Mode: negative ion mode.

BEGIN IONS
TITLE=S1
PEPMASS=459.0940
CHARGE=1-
327.0879 100 C18H15O6-
119.0503 40 C8H7O-
265.0872 36 C17H13O3-
93.0346 34 C6H5O-
143.0503 31 C10H7O-
163.0402 16 C9H7O3-
309.0776 11 C18H13O5-
237.0926 11 C16H13O2-
131.0501 9 C9H7O-
149.0092 9 C4H5O6-
133.0296 8 C8H5O2-
235.0766 8 C16H11O2-
211.0761 7 C14H11O2-
87.0090 7 C3H3O3-
96.9931 5 C4HO3-
59.0140 5 C2H3O2-
123.0453 5 C7H7O2-
72.9932 4 C2HO3-
END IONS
Likely formula C22H20O11 ([M-H]-, ion C22H19O11-). Collision energy 27.5.
Structure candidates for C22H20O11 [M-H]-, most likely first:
  0.18 O=C(O)C(O)C(OC(=O)C1C(c2ccc(O)cc2)C(C(=O)O)C1c1ccc(O)cc1)C(=O)O (in silico)
  0.82 not listed

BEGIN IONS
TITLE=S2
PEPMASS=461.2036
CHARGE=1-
89.0245 100 C3H5O3-
59.0139 96 C2H3O2-
71.0139 63 C3H3O2-
125.0244 31 C6H5O3-
149.0455 30 C5H9O5-
167.1078 27 C10H15O2-
101.0244 27 C4H5O3-
293.0883 23 C11H17O9-
99.0088 21 C4H3O3-
73.0295 15 C3H5O2-
233.0663 13 C9H13O7-
97.0297 12 C5H5O2-
191.0556 11 C7H11O6-
131.0354 10 C5H7O4-
61.9886 8
85.0296 8 C4H5O2-
78.9593 7
152.9958 4
END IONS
Composition C21H33O11-; not identified further. Collision energy 27.5.

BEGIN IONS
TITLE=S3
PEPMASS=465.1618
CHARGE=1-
59.0139 100 C2H3O2-
405.1408 96 C17H25O11- (loss of C2H4O2)
101.0244 58 C4H5O3-
71.0138 57 C3H3O2-
259.0826 55 C11H15O7-
85.0295 35 C4H5O2-
161.0458 31 C6H9O5-
73.0294 28 C3H5O2-
113.0246 26 C5H5O3-
83.0138 17 C4H3O2-
89.0246 14 C3H5O3-
405.2129 13
125.0242 12 C6H5O3-
99.0087 11 C4H3O3-
55.0188 7 C3H3O-
119.0348 6 C4H7O4-
103.0402 4 C4H7O3-
159.0299 4 C6H7O5-
END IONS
Composition C19H29O13-; not identified further. Collision energy 27.5.

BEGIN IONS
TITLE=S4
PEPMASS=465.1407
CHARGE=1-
405.1196 100 C20H21O9- (loss of C2H4O2)
125.0244 85 C6H5O3-
151.0038 80
242.0589 75 C14H10O4-•
69.0346 52 C4H5O-
107.0140 43
97.0294 31 C5H5O2-
59.0138 20 C2H3O2-
135.0088 19
243.0660 19 C14H11O4-
267.1600 13
153.0198 11 C7H5O4-
152.0116 10 C7H4O4-•
152.9959 9
108.0217 8
78.9591 8
79.0191 7 C5H3O-
123.0090 7
END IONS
Composition C22H25O11-; not identified further. Likely class: Organooxygen compounds. Collision energy 27.5.

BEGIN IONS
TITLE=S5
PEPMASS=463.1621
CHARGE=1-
151.0403 100 C8H7O3-
165.0558 72 C9H9O3-
301.1086 57 C17H17O5-
134.0375 41 C8H6O2-•
149.0610 32 C9H9O2-
150.0325 28 C8H6O3-•
136.0165 27 C7H4O3-•
108.0219 13 C6H4O2-•
149.0246 6 C8H5O3-
59.0139 5 C2H3O2-
123.0452 5 C7H7O2-
END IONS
Likely formula C23H28O10 ([M-H]-, ion C23H27O10-). Collision energy 27.5.

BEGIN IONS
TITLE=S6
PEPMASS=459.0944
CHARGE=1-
327.0882 100 C18H15O6-
119.0503 39 C8H7O-
265.0873 35 C17H13O3-
93.0346 31 C6H5O-
143.0504 29 C10H7O-
163.0403 15 C9H7O3-
309.0773 12 C18H13O5-
237.0925 9 C16H13O2-
131.0503 8 C9H7O-
149.0094 8 C4H5O6-
211.0766 8 C14H11O2-
133.0296 7 C8H5O2-
235.0770 7 C16H11O2-
87.0086 6 C3H3O3-
59.0139 6 C2H3O2-
171.0454 5 C11H7O2-
96.9932 4 C4HO3-
117.0352 4
END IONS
Likely formula C22H20O11 ([M-H]-, ion C22H19O11-). Collision energy 27.5.
Structure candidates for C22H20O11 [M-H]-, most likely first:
  0.18 O=C(O)C(O)C(OC(=O)C1C(c2ccc(O)cc2)C(C(=O)O)C1c1ccc(O)cc1)C(=O)O (in silico)
  0.82 not listed

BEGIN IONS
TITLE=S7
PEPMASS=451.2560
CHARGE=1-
59.0140 100 C2H3O2-
391.2346 41 C19H35O8- (loss of C2H4O2)
341.0673 24
71.0139 14 C3H3O2-
109.0297 11 C6H5O2-
101.0245 10 C4H5O3-
151.0039 10
135.0453 9 C8H7O2-
177.0194 9 C9H5O4-
189.0195 8
85.0296 7 C4H5O2-
289.0616 7
89.0246 6 C3H5O3-
113.0246 5 C5H5O3-
217.0148 5
123.0452 5 C7H7O2-
161.0457 5 C6H9O5-
73.0295 5 C3H5O2-
END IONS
Tentative composition C21H39O10-. Collision energy 27.5.

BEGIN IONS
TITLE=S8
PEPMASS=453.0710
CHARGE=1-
96.9601 100 HO4S-
78.9590 4
59.0139 3
END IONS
Likely formula C16H22O13S ([M-H]-, ion C16H21O13S-). Collision energy 27.5.
Structure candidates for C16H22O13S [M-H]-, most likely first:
  0.12 O=C(O)C1=COC(OC2OC(CO)C(O)C(O)C2O)C2C(COS(=O)(=O)O)=CCC12 (in silico)
  0.03 C=CC1C(OC2OC(CO)C(O)C(O)C2O)OC=C2C(=O)OCCC21OS(=O)(=O)O (in silico)
  0.85 not listed

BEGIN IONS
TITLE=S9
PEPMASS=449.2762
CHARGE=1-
449.2763 100 precursor
287.2233 42 C16H31O4-
59.0139 14 C2H3O2-
71.0138 9 C3H3O2-
111.0089 7 C5H3O3-
85.0296 7 C4H5O2-
101.0245 7 C4H5O3-
113.0247 4 C5H5O3-
269.2116 3 C16H29O3-
89.0245 3 C3H5O3-
73.0296 3 C3H5O2-
83.0140 3 C4H3O2-
431.2666 3 C22H39O8- (loss of H2O)
55.0188 2 C3H3O-
END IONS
Likely formula C22H42O9 ([M-H]-, ion C22H41O9-). Collision energy 27.5.
Structure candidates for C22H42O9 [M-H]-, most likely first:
  0.05 O=C(O)CCCCCCCCCCCCCC(O)COC1OC(CO)C(O)C(O)C1O (in silico)
  0.03 O=C(O)CCCCCCCCC(O)CCCCCCOC1OC(CO)C(O)C(O)C1O (in silico)
  0.03 O=C(O)CCCCCCC(O)CCCCCCCCOC1OC(CO)C(O)C(O)C1O (in silico)
  0.03 O=C(O)CCCCCCCC(O)CCCCCCCOC1OC(CO)C(O)C(O)C1O (in silico)
  0.86 not listed

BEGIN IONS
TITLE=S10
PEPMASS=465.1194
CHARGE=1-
289.0724 100 C15H13O6-
125.0245 51 C6H5O3-
160.0169 47
59.0138 39 C2H3O2-
109.0297 38 C6H5O2-
175.0400 38 C10H7O3-
137.0245 36 C7H5O3-
88.9881 27 C2HO4-
134.0376 24 C8H6O2-•
165.0192 20 C8H5O4-
193.0510 19 C10H9O4-
123.0456 18 C7H7O2-
245.0824 17 C14H13O4-
203.0712 17 C12H11O3-
145.0297 15 C9H5O2-
205.0508 14 C11H9O4-
132.0217 11
151.0403 11 C8H7O3-
END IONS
Composition C25H21O9-; not identified further. Collision energy 27.5.

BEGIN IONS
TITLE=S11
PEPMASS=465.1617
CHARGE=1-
177.0194 100 C9H5O4-
59.0139 83 C2H3O2-
89.0245 49 C3H5O3-
71.0138 48 C3H3O2-
192.0430 38 C10H8O4-•
96.9601 34
163.0401 29 C9H7O3-
101.0244 28 C4H5O3-
149.0095 28 C4H5O6-
119.0350 25 C4H7O4-
119.0504 22 C8H7O-
179.0562 20 C6H11O6-
133.0143 20 C4H5O5-
87.0087 20 C3H3O3-
387.1297 18 C17H23O10- (loss of C2H6O3)
149.0243 15 C8H5O3-
113.0247 13 C5H5O3-
125.0246 13 C6H5O3-
END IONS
Composition C19H29O13-; not identified further. Collision energy 27.5.

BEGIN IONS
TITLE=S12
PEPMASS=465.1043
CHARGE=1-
125.0244 100 C6H5O3-
285.0409 75 C15H9O6-
303.0515 62 C15H11O7-
151.0038 35
59.0139 26
153.0195 19 C7H5O4-
177.0194 17 C9H5O4-
96.9601 15
175.0402 14 C10H7O3-
178.9987 14
57.0345 10 C3H5O-
217.0509 9 C12H9O4-
89.0245 9
149.0246 9 C8H5O3-
405.2147 9
241.0507 8 C14H9O4-
83.0139 8 C4H3O2-
107.0141 8
END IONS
C21H22O12, [M-H]-: Taxifolin 7-glucoside or an isomer (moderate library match). O(c1cc(O)c2c(c1)OC(c1ccc(O)c(O)c1)C(O)C2=O)C1OC(CO)C(O)C(O)C1O. Collision energy 27.5.

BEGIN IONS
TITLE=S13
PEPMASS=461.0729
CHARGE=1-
461.0732 100 precursor
151.0038 81
357.0258 77 C17H9O9-
119.0502 76 C8H7O-
177.0194 75 C9H5O4-
178.9987 57
59.0138 33 C2H3O2-
205.0145 22
107.0139 21
149.0247 19 C8H5O3-
255.1020 16
169.0141 14 C7H5O5-
311.0199 13
125.0244 13 C6H5O3-
329.0316 12 C16H9O8-
83.0137 11 C4H3O2-
121.0298 10 C7H5O2-
301.0363 10 C15H9O7-
END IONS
Likely formula C21H18O12 ([M-H]-, ion C21H17O12-). Collision energy 27.5.

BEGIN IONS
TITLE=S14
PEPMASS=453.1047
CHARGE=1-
217.0509 100 C12H9O4-
245.0459 72 C13H9O5-
59.0139 65 C2H3O2-
151.0039 55
178.9988 48
125.0246 31 C6H5O3-
207.0665 29 C11H11O4-
109.0295 24 C6H5O2-
173.0610 22 C11H9O2-
289.0360 19 C14H9O7-
71.0138 19 C3H3O2-
101.0245 18 C4H5O3-
235.0618 18 C12H11O5-
393.1744 18
61.9884 18
107.0141 17
89.0244 13 C3H5O3-
152.0118 12 C7H4O4-•
END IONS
Composition C20H21O12-; not identified further. Collision energy 27.5.

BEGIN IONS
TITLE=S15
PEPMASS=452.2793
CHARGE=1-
255.2333 100 C16H31O2-
452.2791 27 precursor
78.9591 17 O3P-
196.0381 8 C5H11NO5P-
140.0119 6 C2H7NO4P-
END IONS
lysophosphatidylethanolamine; LPE 16:0; C21H44NO7P; [M-H]-. The spectrum gives chain length, not branching or attachment site. Collision energy 27.5.

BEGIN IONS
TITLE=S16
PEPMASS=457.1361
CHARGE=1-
133.0661 100 C9H9O-
145.0298 83 C9H5O2-
96.9603 38
119.0504 36 C8H7O-
215.0720 30 C13H11O3-
233.0821 24 C13H13O4-
59.0139 23 C2H3O2-
116.9287 21
113.0248 19 C5H5O3-
117.0347 18 C8H5O-
439.1253 18 C20H23O11- (loss of H2O)
259.0615 18 C14H11O5-
173.0609 17 C11H9O2-
203.0719 17 C12H11O3-
395.1364 15 C19H23O9- (loss of CH2O3)
161.0607 13 C10H9O2-
71.0138 12 C3H3O2-
205.0505 12 C11H9O4-
END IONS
Likely formula C20H26O12 ([M-H]-, ion C20H25O12-). Collision energy 27.5.

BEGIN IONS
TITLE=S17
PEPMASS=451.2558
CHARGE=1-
59.0139 100 C2H3O2-
391.2351 39 C19H35O8- (loss of C2H4O2)
71.0138 17 C3H3O2-
101.0244 16 C4H5O3-
89.0244 15 C3H5O3-
113.0246 9 C5H5O3-
161.0457 8 C6H9O5-
85.0296 8 C4H5O2-
119.0352 7 C4H7O4-
151.0038 6
125.0243 6
87.0453 5 C4H7O2-
73.0296 4 C3H5O2-
242.0591 4
69.0347 4 C4H5O-
97.0296 3 C5H5O2-
END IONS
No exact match. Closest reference: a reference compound, CC(O)CCC1C(COC2OC(CO)C(O)C(O)C2O)CC(O)CC1(C)C ([M+HCOO]- 437.2392), shifted by +14.0157 (+CH2). So [M+HCOO]- of C20H38O8. Likely change: one more CH2 (methylated form or homolog). The formula is firmer than the structure. Collision energy 27.5.

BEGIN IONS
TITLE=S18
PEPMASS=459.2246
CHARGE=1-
59.0138 100 C2H3O2-
88.9879 17 C2HO4-
71.0138 13 C3H3O2-
101.0243 12 C4H5O3-
73.0294 11 C3H5O2-
218.0582 9
125.0247 8 C6H5O3-
327.0871 7
113.0245 6 C5H5O3-
168.0061 6
373.2216 5
89.0246 5 C3H5O3-
END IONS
Likely formula C22H36O10 ([M-H]-, ion C22H35O10-). Collision energy 27.5.

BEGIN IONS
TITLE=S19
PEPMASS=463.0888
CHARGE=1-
300.0279 100 C15H8O7-•
271.0251 88
463.0891 85 precursor
301.0356 35 C15H9O7-
316.0228 33 C15H8O8-•
241.0872 32 C15H13O3-
255.0302 29
151.0040 19
243.0300 16 C13H7O5-
317.0310 12 C15H9O8-
178.9984 11
287.0199 11
107.0140 7
227.0353 4 C13H7O4-
163.0037 4
END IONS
[M-H]- of C21H20O12: Myricitrin, CC1OC(Oc2c(-c3cc(O)c(O)c(O)c3)oc3cc(O)cc(O)c3c2=O)C(O)C(O)C1O, or an isomer much like it. Collision energy 27.5.
Structure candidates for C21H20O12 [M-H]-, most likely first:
  0.32 Myricitrin, CC1OC(Oc2c(-c3cc(O)c(O)c(O)c3)oc3cc(O)cc(O)c3c2=O)C(O)C(O)C1O
  0.68 not listed

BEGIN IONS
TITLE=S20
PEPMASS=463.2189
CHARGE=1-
59.0139 100 C2H3O2-
96.9601 79
89.0244 17 C3H5O3-
71.0140 15 C3H3O2-
119.0348 8 C4H7O4-
179.0564 7 C6H11O6-
113.0246 7 C5H5O3-
78.9592 6
101.0243 3
END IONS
Composition C21H35O11-; not identified further. Likely class: Prenol lipids. Collision energy 27.5.

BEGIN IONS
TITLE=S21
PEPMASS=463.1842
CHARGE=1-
59.0139 100 C2H3O2-
283.1092 33
71.0138 29 C3H3O2-
161.0477 27
89.0245 26 C3H5O3-
101.0244 21 C4H5O3-
299.9916 12
193.0384 12
85.0296 10 C4H5O2-
119.0351 10 C4H7O4-
113.0246 10 C5H5O3-
96.9600 7
403.1529 6
301.0000 5
75.0088 5 C2H3O3-
73.0296 5 C3H5O2-
83.0138 4 C4H3O2-
135.0456 4
END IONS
Composition C20H31O12-; not identified further. Collision energy 27.5.

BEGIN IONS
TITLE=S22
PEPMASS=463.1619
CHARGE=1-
257.1186 100 C16H17O3-
135.0452 43 C8H7O2-
301.0363 26 C15H9O7-
301.1078 25 C17H17O5-
59.0138 24 C2H3O2-
122.0374 20 C7H6O2-•
119.0503 19 C8H7O-
300.0276 16 C15H8O7-•
271.0246 16
125.0244 13 C6H5O3-
121.0293 10 C7H5O2-
137.0247 10 C7H5O3-
151.0038 10
121.0663 10 C8H9O-
165.0195 8 C8H5O4-
445.0783 8
93.0346 7 C6H5O-
178.9987 7
END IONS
Likely formula C23H28O10 ([M-H]-, ion C23H27O10-). Collision energy 27.5.

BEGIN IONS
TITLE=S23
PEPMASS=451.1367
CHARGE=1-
173.0721 100 C10H9N2O-
451.1361 98 precursor
88.0404 84 C3H6NO2-
132.0302 54 C4H6NO4-
71.0138 34 C3H3O2-
115.0039 26 C4H3O4-
289.0724 25 C15H13O6-
130.0662 22 C9H8N-
59.0139 19 C2H3O2-
335.1268 18
101.0244 14 C4H5O3-
137.0245 14 C7H5O3-
336.1084 12 C16H18NO7-
123.0451 11 C7H7O2-
109.0296 11 C6H5O2-
245.0808 10
292.1200 9 C15H18NO5-
203.0714 7 C12H11O3-
END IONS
Likely formula C20H24N2O10 ([M-H]-, ion C20H23N2O10-). Collision energy 27.5.
Structure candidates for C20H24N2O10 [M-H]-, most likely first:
  0.22 O=C(O)CC(NC(=O)Cc1cn(C2OC(CO)C(O)C(O)C2O)c2ccccc12)C(=O)O (in silico)
  0.78 not listed

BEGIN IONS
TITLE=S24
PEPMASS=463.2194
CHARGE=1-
183.1392 100 C11H19O2-
463.2191 49 precursor
59.0138 10 C2H3O2-
227.1296 8 C12H19O4-
165.1286 7 C11H17O-
71.0139 5 C3H3O2-
101.0246 4
89.0243 3
END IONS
Likely formula C21H36O11 ([M-H]-, ion C21H35O11-). Collision energy 27.5.

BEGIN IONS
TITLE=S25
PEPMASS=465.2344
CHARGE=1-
59.0139 100 C2H3O2-
89.0245 7 C3H5O3-
71.0138 7 C3H3O2-
405.2164 5
119.0349 4 C4H7O4-
END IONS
Composition C21H37O11-; not identified further. Collision energy 27.5.

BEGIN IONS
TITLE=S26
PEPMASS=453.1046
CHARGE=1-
245.0457 100 C13H9O5-
217.0511 83 C12H9O4-
151.0039 44
125.0244 41 C6H5O3-
59.0139 41 C2H3O2-
230.0223 27
173.0608 25 C11H9O2-
289.0359 20 C14H9O7-
177.0558 18 C10H9O3-
178.9989 18
109.0296 17 C6H5O2-
135.0452 17 C8H7O2-
201.0562 17 C12H9O3-
83.0139 16 C4H3O2-
71.0139 15 C3H3O2-
101.0244 15 C4H5O3-
393.1743 15
175.0404 15 C10H7O3-
END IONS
Likely formula C20H22O12 ([M-H]-, ion C20H21O12-). Collision energy 27.5.

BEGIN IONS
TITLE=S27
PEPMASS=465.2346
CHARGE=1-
59.0139 100 C2H3O2-
89.0244 50 C3H5O3-
405.2138 47 C19H33O9- (loss of C2H4O2)
71.0138 37 C3H3O2-
125.0973 35
167.1080 18
101.0244 18 C4H5O3-
119.0351 18 C4H7O4-
113.0246 15 C5H5O3-
149.0974 14
179.0562 13 C6H11O6-
225.1498 12
61.9883 12
85.0296 10 C4H5O2-
57.0346 5
161.0459 4 C6H9O5-
END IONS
Level 3: related to the [M+HCOO]- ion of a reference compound, CC(O)C=CC1(O)C(C)C(OC2OC(CO)C(O)C(O)C2O)C(O)CC1(C)C, with +CH2 (+14.0157 Da). Likely C20H36O9, observed as [M+HCOO]-. The formula is firmer than the structure. Collision energy 27.5.

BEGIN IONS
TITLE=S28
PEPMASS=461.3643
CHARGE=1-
163.0766 100 C10H11O2-
461.3647 46 precursor
135.0818 5 C9H11O-
END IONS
Composition C29H49O4-; not identified further. Likely class: Prenol lipids. Collision energy 27.5.

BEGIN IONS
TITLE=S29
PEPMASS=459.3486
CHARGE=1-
163.0768 100 C10H11O2-
459.3496 68 precursor
150.0687 16 C9H10O2-•
295.2663 5
299.9762 4
75.0451 3
END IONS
Composition C29H47O4-; not identified further. Likely class: Prenol lipids. Collision energy 27.5.

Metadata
Study organism: Cercis glabra
Instrument: Q Exactive
Dataset: Reference metabolome of Cercis glabra, several tissues, redundant spectra removed
